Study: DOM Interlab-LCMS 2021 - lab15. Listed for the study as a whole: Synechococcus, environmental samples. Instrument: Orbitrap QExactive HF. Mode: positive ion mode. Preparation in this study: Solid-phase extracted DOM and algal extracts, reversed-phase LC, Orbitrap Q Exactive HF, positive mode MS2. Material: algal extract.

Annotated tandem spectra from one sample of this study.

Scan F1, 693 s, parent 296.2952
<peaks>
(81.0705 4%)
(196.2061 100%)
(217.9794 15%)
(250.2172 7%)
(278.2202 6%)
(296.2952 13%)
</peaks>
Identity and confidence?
Ion formula C19H38NO+; adduct and structure open. Estimated probability 0.99.
Peak assignments: 296.2952 C19H38NO+ (precursor); 196.2061 C13H26N+; 81.0705 C6H9+

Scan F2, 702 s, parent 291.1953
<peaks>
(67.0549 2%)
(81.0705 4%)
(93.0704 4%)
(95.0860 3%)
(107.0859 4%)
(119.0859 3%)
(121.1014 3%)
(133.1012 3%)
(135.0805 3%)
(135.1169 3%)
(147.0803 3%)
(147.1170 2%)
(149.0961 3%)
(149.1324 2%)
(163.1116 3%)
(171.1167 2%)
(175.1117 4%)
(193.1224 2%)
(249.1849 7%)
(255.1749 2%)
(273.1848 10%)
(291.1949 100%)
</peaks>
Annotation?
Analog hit: 1,7,7-Trimethyl-1,2,3,3a,5a,6,7,8-Octahydrocyclopenta[c]pentalene-4-Carboxylic Acid | CC1CCC2C(C(=O)O)=CC3CC(C)(C)CC132 | [M+H]+ | delta +56.0262 | +C3H4O. 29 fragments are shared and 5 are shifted. Formula C18H26O3, [M+H]+. The scaffold is a hypothesis.
Peak assignments: 291.1949 C18H27O3+ (precursor); 273.1848 C18H25O2+ (loss of H2O); 255.1749 C18H23O+ (loss of 2 H2O); 193.1224 C12H17O2+ (loss of C6H10O); 175.1117 C12H15O+; 171.1167 C13H15+; 163.1116 C11H15O+; 149.0961 C10H13O+; 147.1170 C11H15+; 147.0803 C10H11O+; 135.1169 C10H15+; 135.0805 C9H11O+; 133.1012 C10H13+; 121.1014 C9H13+; 119.0859 C9H11+; 107.0859 C8H11+; 95.0860 C7H11+; 93.0704 C7H9+; 81.0705 C6H9+; 67.0549 C5H7+

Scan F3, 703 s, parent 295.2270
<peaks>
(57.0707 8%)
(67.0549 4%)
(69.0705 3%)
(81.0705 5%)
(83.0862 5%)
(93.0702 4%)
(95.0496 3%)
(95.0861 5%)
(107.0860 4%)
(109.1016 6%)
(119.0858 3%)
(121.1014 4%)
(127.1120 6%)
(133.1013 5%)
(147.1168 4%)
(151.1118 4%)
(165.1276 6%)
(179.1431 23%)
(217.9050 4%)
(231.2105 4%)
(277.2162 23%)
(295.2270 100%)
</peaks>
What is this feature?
Ion C18H31O3+, likely [M+H]+ of C18H30O3; structure open. Estimated probability 0.88.
Peak assignments: 295.2270 C18H31O3+ (precursor); 277.2162 C18H29O2+ (loss of H2O); 179.1431 C12H19O+; 165.1276 C11H17O+; 151.1118 C10H15O+; 147.1168 C11H15+; 133.1013 C10H13+; 127.1120 C8H15O+; 121.1014 C9H13+; 119.0858 C9H11+; 109.1016 C8H13+; 107.0860 C8H11+; 95.0861 C7H11+; 95.0496 C6H7O+; 93.0702 C7H9+; 83.0862 C6H11+; 81.0705 C6H9+; 69.0705 C5H9+; 67.0549 C5H7+; 57.0707 C4H9+

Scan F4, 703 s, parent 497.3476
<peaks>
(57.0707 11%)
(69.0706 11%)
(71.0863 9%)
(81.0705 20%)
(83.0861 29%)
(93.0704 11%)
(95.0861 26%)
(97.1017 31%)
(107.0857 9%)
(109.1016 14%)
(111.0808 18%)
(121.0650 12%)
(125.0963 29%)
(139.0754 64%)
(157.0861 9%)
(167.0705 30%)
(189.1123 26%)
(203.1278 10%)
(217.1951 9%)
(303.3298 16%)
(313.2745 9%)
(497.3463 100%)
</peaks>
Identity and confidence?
Formula C28H48O7 ([M+H]+), rings plus double bonds: 5. No structure assigned.
Peak assignments: 497.3463 C28H49O7+ (precursor); 313.2745 C19H37O3+; 217.1951 C16H25+; 203.1278 C10H19O4+; 189.1123 C9H17O4+; 167.0705 C9H11O3+; 157.0861 C8H13O3+; 139.0754 C8H11O2+; 125.0963 C8H13O+; 121.0650 C8H9O+; 111.0808 C7H11O+; 109.1016 C8H13+; 107.0857 C8H11+; 97.1017 C7H13+; 95.0861 C7H11+; 93.0704 C7H9+; 83.0861 C6H11+; 81.0705 C6H9+; 71.0863 C5H11+; 69.0706 C5H9+; 57.0707 C4H9+

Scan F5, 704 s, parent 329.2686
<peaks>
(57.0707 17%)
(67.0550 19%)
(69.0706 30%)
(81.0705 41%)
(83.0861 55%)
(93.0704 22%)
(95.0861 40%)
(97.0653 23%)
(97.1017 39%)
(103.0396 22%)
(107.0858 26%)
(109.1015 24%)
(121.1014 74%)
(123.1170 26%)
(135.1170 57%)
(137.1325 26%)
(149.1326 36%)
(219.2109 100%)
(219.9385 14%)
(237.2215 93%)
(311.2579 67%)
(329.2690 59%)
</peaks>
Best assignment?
Ion C19H37O4+, likely [M+H]+ of C19H36O4; structure open. Likely class: Glycerolipids. Estimated probability 0.95.
Peak assignments: 329.2690 C19H37O4+ (precursor); 311.2579 C19H35O3+ (loss of H2O); 237.2215 C16H29O+ (loss of C3H8O3); 219.2109 C16H27+; 149.1326 C11H17+; 137.1325 C10H17+; 135.1170 C10H15+; 123.1170 C9H15+; 121.1014 C9H13+; 109.1015 C8H13+; 107.0858 C8H11+; 103.0396 C4H7O3+; 97.1017 C7H13+; 97.0653 C6H9O+; 95.0861 C7H11+; 93.0704 C7H9+; 83.0861 C6H11+; 81.0705 C6H9+; 69.0706 C5H9+; 67.0550 C5H7+; 57.0707 C4H9+

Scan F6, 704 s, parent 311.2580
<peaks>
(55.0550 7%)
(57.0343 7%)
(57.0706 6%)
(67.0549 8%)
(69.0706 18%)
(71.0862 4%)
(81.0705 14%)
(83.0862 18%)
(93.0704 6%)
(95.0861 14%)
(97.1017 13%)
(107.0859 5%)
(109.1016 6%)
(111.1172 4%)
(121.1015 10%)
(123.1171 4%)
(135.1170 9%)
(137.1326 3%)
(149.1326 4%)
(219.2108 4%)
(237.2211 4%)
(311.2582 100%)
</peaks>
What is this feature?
Ion formula C19H35O3+; adduct and structure open. Likely class: Glycerolipids. Estimated probability 1.00. Co-elutes with F5, which gives this ion as a fragment: possibly formed in the source.
Peak assignments: 311.2582 C19H35O3+ (precursor); 237.2211 C16H29O+ (loss of C3H6O2); 219.2108 C16H27+ (loss of C3H8O3); 149.1326 C11H17+; 137.1326 C10H17+; 135.1170 C10H15+; 123.1171 C9H15+; 121.1015 C9H13+; 111.1172 C8H15+; 109.1016 C8H13+; 107.0859 C8H11+; 97.1017 C7H13+; 95.0861 C7H11+; 93.0704 C7H9+; 83.0862 C6H11+; 81.0705 C6H9+; 71.0862 C5H11+; 69.0706 C5H9+; 67.0549 C5H7+; 57.0706 C4H9+; 57.0343 C3H5O+; 55.0550 C4H7+

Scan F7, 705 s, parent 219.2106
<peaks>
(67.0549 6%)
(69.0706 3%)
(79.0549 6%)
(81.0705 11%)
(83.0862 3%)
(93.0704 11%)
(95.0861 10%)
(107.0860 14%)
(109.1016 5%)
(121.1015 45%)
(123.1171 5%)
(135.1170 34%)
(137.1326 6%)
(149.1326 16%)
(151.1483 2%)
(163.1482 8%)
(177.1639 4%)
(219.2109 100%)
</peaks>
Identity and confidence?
Ion formula C16H27+; adduct and structure open. May be an in-source fragment. Estimated probability 1.00.
Peak assignments: 219.2109 C16H27+ (precursor); 177.1639 C13H21+ (loss of C3H6); 163.1482 C12H19+ (loss of C4H8); 151.1483 C11H19+ (loss of C5H8); 149.1326 C11H17+ (loss of C5H10); 137.1326 C10H17+ (loss of C6H10); 135.1170 C10H15+ (loss of C6H12); 123.1171 C9H15+ (loss of C7H12); 121.1015 C9H13+ (loss of C7H14); 109.1016 C8H13+; 107.0860 C8H11+; 95.0861 C7H11+; 93.0704 C7H9+; 83.0862 C6H11+; 81.0705 C6H9+; 79.0549 C6H7+; 69.0706 C5H9+; 67.0549 C5H7+

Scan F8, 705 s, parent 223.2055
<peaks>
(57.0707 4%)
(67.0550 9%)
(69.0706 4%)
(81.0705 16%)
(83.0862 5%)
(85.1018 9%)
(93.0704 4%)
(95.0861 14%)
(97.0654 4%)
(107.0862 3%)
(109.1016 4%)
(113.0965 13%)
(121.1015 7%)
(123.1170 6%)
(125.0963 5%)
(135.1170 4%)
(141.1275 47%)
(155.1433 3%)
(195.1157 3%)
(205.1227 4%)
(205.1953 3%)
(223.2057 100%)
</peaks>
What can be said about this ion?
Ion formula C15H27O+; adduct and structure open. Estimated probability 1.00.
Peak assignments: 223.2057 C15H27O+ (precursor); 205.1953 C15H25+ (loss of H2O); 155.1433 C10H19O+ (loss of C5H8); 141.1275 C9H17O+ (loss of C6H10); 135.1170 C10H15+ (loss of C5H12O); 125.0963 C8H13O+ (loss of C7H14); 123.1170 C9H15+; 121.1015 C9H13+; 113.0965 C7H13O+; 109.1016 C8H13+; 107.0862 C8H11+; 97.0654 C6H9O+; 95.0861 C7H11+; 93.0704 C7H9+; 85.1018 C6H13+; 83.0862 C6H11+; 81.0705 C6H9+; 69.0706 C5H9+; 67.0550 C5H7+; 57.0707 C4H9+

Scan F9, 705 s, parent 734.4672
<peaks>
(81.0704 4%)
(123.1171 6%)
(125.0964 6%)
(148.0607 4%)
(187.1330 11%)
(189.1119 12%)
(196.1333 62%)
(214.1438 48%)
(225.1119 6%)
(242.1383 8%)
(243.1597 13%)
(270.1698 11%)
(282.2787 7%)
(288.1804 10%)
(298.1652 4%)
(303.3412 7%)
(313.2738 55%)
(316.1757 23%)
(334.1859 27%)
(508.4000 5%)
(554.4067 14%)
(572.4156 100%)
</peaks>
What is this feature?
Ion C37H68NO13+, likely [M+H]+ of C37H67NO13; structure open. Estimated probability 0.92.
Peak assignments: 572.4156 C31H58NO8+; 554.4067 C31H56NO7+; 508.4000 C30H54NO5+; 334.1859 C15H28NO7+; 316.1757 C15H26NO6+; 313.2738 C19H37O3+; 298.1652 C15H24NO5+; 288.1804 C14H26NO5+; 243.1597 C13H23O4+; 214.1438 C11H20NO3+; 196.1333 C11H18NO2+; 189.1119 C9H17O4+; 187.1330 C10H19O3+; 148.0607 C5H10NO4+; 125.0964 C8H13O+; 123.1171 C9H15+; 81.0704 C6H9+

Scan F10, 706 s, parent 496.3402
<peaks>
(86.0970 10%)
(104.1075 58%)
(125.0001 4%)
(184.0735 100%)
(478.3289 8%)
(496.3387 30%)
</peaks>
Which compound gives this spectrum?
LPC 16:0, C24H50NO7P, [M+H]+; lysophosphatidylcholine by its class-specific fragments.
Peak assignments: 496.3387 C24H51NO7P+ (precursor); 184.0735 C5H15NO4P+; 125.0001 C2H6O4P+; 104.1075 C5H14NO+; 86.0970 C5H12N+

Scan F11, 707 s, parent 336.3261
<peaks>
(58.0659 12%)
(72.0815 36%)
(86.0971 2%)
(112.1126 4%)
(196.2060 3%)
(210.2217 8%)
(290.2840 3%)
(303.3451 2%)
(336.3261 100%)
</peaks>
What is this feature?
Ion formula C22H42NO+; adduct and structure open. Estimated probability 0.93.
Peak assignments: 336.3261 C22H42NO+ (precursor); 210.2217 C14H28N+; 196.2060 C13H26N+; 112.1126 C7H14N+; 86.0971 C5H12N+; 72.0815 C4H10N+; 58.0659 C3H8N+

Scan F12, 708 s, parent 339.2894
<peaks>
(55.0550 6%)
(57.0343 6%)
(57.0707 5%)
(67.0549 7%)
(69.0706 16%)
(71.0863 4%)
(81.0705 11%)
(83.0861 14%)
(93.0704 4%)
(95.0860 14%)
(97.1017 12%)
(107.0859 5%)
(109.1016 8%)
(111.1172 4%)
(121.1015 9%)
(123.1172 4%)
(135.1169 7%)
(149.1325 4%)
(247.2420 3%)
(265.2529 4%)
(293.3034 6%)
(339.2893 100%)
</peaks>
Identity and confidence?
Ion C21H39O3+, likely [M+H-H2O]+ of C21H40O4; structure open. Likely class: Glycerolipids. Estimated probability 0.97.
Peak assignments: 339.2893 C21H39O3+ (precursor); 265.2529 C18H33O+ (loss of C3H6O2); 247.2420 C18H31+ (loss of C3H8O3); 149.1325 C11H17+; 135.1169 C10H15+; 123.1172 C9H15+; 121.1015 C9H13+; 111.1172 C8H15+; 109.1016 C8H13+; 107.0859 C8H11+; 97.1017 C7H13+; 95.0860 C7H11+; 93.0704 C7H9+; 83.0861 C6H11+; 81.0705 C6H9+; 71.0863 C5H11+; 69.0706 C5H9+; 67.0549 C5H7+; 57.0707 C4H9+; 57.0343 C3H5O+; 55.0550 C4H7+

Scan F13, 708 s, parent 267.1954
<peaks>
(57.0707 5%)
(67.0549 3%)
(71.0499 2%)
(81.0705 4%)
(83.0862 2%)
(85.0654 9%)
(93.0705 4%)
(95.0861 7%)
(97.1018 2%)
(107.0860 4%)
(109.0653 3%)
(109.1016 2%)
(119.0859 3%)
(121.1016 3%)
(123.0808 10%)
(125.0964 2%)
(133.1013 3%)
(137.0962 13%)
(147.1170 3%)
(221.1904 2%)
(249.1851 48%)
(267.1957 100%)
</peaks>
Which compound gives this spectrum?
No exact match. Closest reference: FA 18:2;O3 ([M+H-2H2O]+ 293.2111), shifted by -26.0157 (-C2H2). 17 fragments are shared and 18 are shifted. That gives C16H27O3+. The link is tentative.
Peak assignments: 267.1957 C16H27O3+ (precursor); 249.1851 C16H25O2+ (loss of H2O); 221.1904 C15H25O+ (loss of CH2O2); 147.1170 C11H15+; 137.0962 C9H13O+; 133.1013 C10H13+; 125.0964 C8H13O+; 123.0808 C8H11O+; 121.1016 C9H13+; 119.0859 C9H11+; 109.1016 C8H13+; 109.0653 C7H9O+; 107.0860 C8H11+; 97.1018 C7H13+; 95.0861 C7H11+; 93.0705 C7H9+; 83.0862 C6H11+; 81.0705 C6H9+; 71.0499 C4H7O+; 67.0549 C5H7+; 57.0707 C4H9+

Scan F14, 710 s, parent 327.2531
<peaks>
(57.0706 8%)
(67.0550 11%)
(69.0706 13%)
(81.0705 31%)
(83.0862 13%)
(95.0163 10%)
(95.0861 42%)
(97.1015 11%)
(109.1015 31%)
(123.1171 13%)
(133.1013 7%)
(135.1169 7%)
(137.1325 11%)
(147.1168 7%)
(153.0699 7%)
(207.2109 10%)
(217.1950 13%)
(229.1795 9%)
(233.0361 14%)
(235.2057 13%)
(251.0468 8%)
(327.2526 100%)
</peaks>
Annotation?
Ion formula C19H35O4+; adduct and structure open. Estimated probability 1.00.
Peak assignments: 327.2526 C19H35O4+ (precursor); 235.2057 C16H27O+ (loss of C3H8O3); 217.1950 C16H25+; 207.2109 C15H27+; 147.1168 C11H15+; 137.1325 C10H17+; 135.1169 C10H15+; 133.1013 C10H13+; 123.1171 C9H15+; 109.1015 C8H13+; 97.1015 C7H13+; 95.0861 C7H11+; 83.0862 C6H11+; 81.0705 C6H9+; 69.0706 C5H9+; 67.0550 C5H7+; 57.0706 C4H9+

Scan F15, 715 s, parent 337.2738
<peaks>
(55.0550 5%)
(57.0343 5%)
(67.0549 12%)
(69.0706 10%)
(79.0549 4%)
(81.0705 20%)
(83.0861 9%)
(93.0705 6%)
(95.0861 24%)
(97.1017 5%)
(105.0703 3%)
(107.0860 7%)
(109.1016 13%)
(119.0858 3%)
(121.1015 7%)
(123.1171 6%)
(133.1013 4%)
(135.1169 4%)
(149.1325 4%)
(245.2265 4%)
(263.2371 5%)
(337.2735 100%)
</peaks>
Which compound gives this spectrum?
Ion formula C21H37O3+; adduct and structure open. Estimated probability 1.00.
Peak assignments: 337.2735 C21H37O3+ (precursor); 263.2371 C18H31O+ (loss of C3H6O2); 245.2265 C18H29+ (loss of C3H8O3); 149.1325 C11H17+; 135.1169 C10H15+; 133.1013 C10H13+; 123.1171 C9H15+; 121.1015 C9H13+; 119.0858 C9H11+; 109.1016 C8H13+; 107.0860 C8H11+; 105.0703 C8H9+; 97.1017 C7H13+; 95.0861 C7H11+; 93.0705 C7H9+; 83.0861 C6H11+; 81.0705 C6H9+; 79.0549 C6H7+; 69.0706 C5H9+; 67.0549 C5H7+; 57.0343 C3H5O+; 55.0550 C4H7+

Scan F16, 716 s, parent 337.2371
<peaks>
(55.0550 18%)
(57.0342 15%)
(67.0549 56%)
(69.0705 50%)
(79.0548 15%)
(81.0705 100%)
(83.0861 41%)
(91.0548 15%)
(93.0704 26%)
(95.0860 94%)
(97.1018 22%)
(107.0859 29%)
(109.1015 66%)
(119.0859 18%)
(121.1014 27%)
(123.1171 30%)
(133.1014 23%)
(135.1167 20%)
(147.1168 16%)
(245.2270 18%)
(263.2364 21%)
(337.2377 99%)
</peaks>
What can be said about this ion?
Formula only (level 4): ion C20H33O4+; adduct uncertain.
Peak assignments: 337.2377 C20H33O4+ (precursor); 245.2270 C18H29+ (loss of C2H4O4); 147.1168 C11H15+; 135.1167 C10H15+; 133.1014 C10H13+; 123.1171 C9H15+; 121.1014 C9H13+; 119.0859 C9H11+; 109.1015 C8H13+; 107.0859 C8H11+; 97.1018 C7H13+; 95.0860 C7H11+; 93.0704 C7H9+; 91.0548 C7H7+; 83.0861 C6H11+; 81.0705 C6H9+; 79.0548 C6H7+; 69.0705 C5H9+; 67.0549 C5H7+; 57.0342 C3H5O+; 55.0550 C4H7+

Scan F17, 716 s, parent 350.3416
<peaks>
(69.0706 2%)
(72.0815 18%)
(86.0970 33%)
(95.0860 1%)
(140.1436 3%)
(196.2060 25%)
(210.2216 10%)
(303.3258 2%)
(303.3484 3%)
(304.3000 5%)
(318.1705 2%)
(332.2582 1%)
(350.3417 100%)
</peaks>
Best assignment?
Ion formula probably C23H44NO+. Estimated probability 0.80.
Peak assignments: 350.3417 C23H44NO+ (precursor); 304.3000 C21H38N+ (loss of C2H6O); 210.2216 C14H28N+; 196.2060 C13H26N+; 140.1436 C9H18N+; 95.0860 C7H11+; 86.0970 C5H12N+; 72.0815 C4H10N+; 69.0706 C5H9+

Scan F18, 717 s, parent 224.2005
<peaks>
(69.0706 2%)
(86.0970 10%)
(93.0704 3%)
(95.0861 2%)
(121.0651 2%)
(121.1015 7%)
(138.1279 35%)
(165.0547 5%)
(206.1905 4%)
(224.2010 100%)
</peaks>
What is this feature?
Ion formula C14H26NO+; adduct and structure open. Estimated probability 1.00.
Peak assignments: 224.2010 C14H26NO+ (precursor); 206.1905 C14H24N+ (loss of H2O); 138.1279 C9H16N+ (loss of C5H10O); 121.1015 C9H13+; 121.0651 C8H9O+; 95.0861 C7H11+; 93.0704 C7H9+; 86.0970 C5H12N+; 69.0706 C5H9+

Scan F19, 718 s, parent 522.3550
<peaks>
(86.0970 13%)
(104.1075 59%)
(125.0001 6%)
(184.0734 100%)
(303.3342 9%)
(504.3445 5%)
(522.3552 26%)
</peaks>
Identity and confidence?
Level 3: LPC 18:1 | C26H52NO7P | [M+H]+. Double-bond position and branching are not determined.
Peak assignments: 522.3552 C26H53NO7P+ (precursor); 184.0734 C5H15NO4P+; 125.0001 C2H6O4P+; 104.1075 C5H14NO+; 86.0970 C5H12N+

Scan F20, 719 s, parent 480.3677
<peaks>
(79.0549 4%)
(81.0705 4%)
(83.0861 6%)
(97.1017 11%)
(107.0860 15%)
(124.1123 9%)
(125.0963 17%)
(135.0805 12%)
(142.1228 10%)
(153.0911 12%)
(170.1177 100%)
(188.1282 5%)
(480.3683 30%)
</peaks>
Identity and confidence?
Ion formula C28H50NO5+; adduct and structure open. Estimated probability 0.93.
Peak assignments: 480.3683 C28H50NO5+ (precursor); 188.1282 C9H18NO3+; 170.1177 C9H16NO2+; 153.0911 C9H13O2+; 142.1228 C8H16NO+; 135.0805 C9H11O+; 125.0963 C8H13O+; 124.1123 C8H14N+; 107.0860 C8H11+; 97.1017 C7H13+; 83.0861 C6H11+; 81.0705 C6H9+; 79.0549 C6H7+

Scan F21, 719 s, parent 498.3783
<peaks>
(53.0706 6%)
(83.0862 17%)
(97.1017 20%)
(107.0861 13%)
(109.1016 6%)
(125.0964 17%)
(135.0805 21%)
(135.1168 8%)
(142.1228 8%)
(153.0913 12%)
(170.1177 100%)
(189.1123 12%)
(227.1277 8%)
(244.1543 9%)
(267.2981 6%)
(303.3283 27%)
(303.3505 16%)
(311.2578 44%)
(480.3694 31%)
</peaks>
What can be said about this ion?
Ion C28H52NO6+, likely [M+H]+ of C28H51NO6; structure open. Likely class: Glycerolipids. Estimated probability 0.96.
Peak assignments: 480.3694 C28H50NO5+ (loss of H2O); 244.1543 C12H22NO4+; 227.1277 C12H19O4+; 189.1123 C9H17O4+; 170.1177 C9H16NO2+; 153.0913 C9H13O2+; 142.1228 C8H16NO+; 135.1168 C10H15+; 135.0805 C9H11O+; 125.0964 C8H13O+; 109.1016 C8H13+; 107.0861 C8H11+; 97.1017 C7H13+; 83.0862 C6H11+
Ranked candidates for C28H51NO6 [M+H]+: 9% CCCCCCC=CCCCCCCCC(=O)OC(CO)COC(=O)CCCCCCCC(N)=O (in silico); 4% CCCCCCC=CCCCCCCCC(=O)OCC(O)COC(=O)CCCCCCCC(N)=O (in silico); 87% not listed

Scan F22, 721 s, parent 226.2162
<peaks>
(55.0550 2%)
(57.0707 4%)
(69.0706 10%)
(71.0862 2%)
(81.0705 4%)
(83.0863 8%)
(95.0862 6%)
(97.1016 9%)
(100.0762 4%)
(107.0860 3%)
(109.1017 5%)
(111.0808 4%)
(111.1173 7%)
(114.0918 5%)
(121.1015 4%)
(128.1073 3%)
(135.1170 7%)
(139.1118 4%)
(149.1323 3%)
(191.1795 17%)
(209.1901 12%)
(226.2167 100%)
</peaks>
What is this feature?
Level 3: related to FA 18:1 amide, with -C4H8 (-56.0626 Da). 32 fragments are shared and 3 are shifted. So [M+H]+ of C14H27NO. Likely change: C4H8 fewer (shorter chain).
Peak assignments: 226.2167 C14H28NO+ (precursor); 209.1901 C14H25O+ (loss of NH3); 191.1795 C14H23+ (loss of H2O + NH3); 149.1323 C11H17+ (loss of C3H11NO); 139.1118 C9H15O+ (loss of C5H13N); 128.1073 C7H14NO+ (loss of C7H14); 121.1015 C9H13+; 114.0918 C6H12NO+; 111.1173 C8H15+; 111.0808 C7H11O+; 109.1017 C8H13+; 107.0860 C8H11+; 100.0762 C5H10NO+; 97.1016 C7H13+; 95.0862 C7H11+; 83.0863 C6H11+; 81.0705 C6H9+; 71.0862 C5H11+; 69.0706 C5H9+; 57.0707 C4H9+; 55.0550 C4H7+

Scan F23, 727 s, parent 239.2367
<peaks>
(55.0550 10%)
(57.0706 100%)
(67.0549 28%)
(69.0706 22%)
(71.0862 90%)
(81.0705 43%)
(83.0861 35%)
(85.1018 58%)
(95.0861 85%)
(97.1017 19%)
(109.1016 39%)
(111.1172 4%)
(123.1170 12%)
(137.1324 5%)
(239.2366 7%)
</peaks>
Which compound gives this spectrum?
Ion formula C16H31O+; adduct and structure open. Likely class: Fatty Acyls. Estimated probability 1.00.
Peak assignments: 239.2366 C16H31O+ (precursor); 137.1324 C10H17+; 123.1170 C9H15+; 111.1172 C8H15+; 109.1016 C8H13+; 97.1017 C7H13+; 95.0861 C7H11+; 85.1018 C6H13+; 83.0861 C6H11+; 81.0705 C6H9+; 71.0862 C5H11+; 69.0706 C5H9+; 67.0549 C5H7+; 57.0706 C4H9+; 55.0550 C4H7+

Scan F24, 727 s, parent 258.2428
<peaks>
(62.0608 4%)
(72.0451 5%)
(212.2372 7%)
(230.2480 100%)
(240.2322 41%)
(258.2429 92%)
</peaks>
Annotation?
Ion C15H32NO2+, likely [M+H]+ of C15H31NO2; structure open. Estimated probability 0.93.
Peak assignments: 258.2429 C15H32NO2+ (precursor); 240.2322 C15H30NO+ (loss of H2O); 230.2480 C14H32NO+ (loss of CO); 212.2372 C14H30N+ (loss of CH2O2); 72.0451 C3H6NO+; 62.0608 C2H8NO+

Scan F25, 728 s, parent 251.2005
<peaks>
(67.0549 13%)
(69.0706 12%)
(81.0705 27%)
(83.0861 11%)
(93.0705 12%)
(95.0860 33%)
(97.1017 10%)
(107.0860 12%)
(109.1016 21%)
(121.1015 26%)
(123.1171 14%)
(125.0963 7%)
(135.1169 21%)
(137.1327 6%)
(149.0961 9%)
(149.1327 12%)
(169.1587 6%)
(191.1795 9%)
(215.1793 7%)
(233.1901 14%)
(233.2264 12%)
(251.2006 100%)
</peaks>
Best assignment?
Ion C16H27O2+, likely [M+H]+ of C16H26O2; structure open. Estimated probability 0.88.
Peak assignments: 251.2006 C16H27O2+ (precursor); 233.1901 C16H25O+ (loss of H2O); 215.1793 C16H23+ (loss of 2 H2O); 191.1795 C14H23+ (loss of C2H4O2); 169.1587 C11H21O+ (loss of C5H6O); 149.1327 C11H17+; 149.0961 C10H13O+; 137.1327 C10H17+; 135.1169 C10H15+; 125.0963 C8H13O+; 123.1171 C9H15+; 121.1015 C9H13+; 109.1016 C8H13+; 107.0860 C8H11+; 97.1017 C7H13+; 95.0860 C7H11+; 93.0705 C7H9+; 83.0861 C6H11+; 81.0705 C6H9+; 69.0706 C5H9+; 67.0549 C5H7+
Ranked candidates for C16H26O2 [M+H]+: 12% Sclareolide, CC1(C)CCCC2(C)C1CCC1(C)OC(=O)CC12; 88% not listed
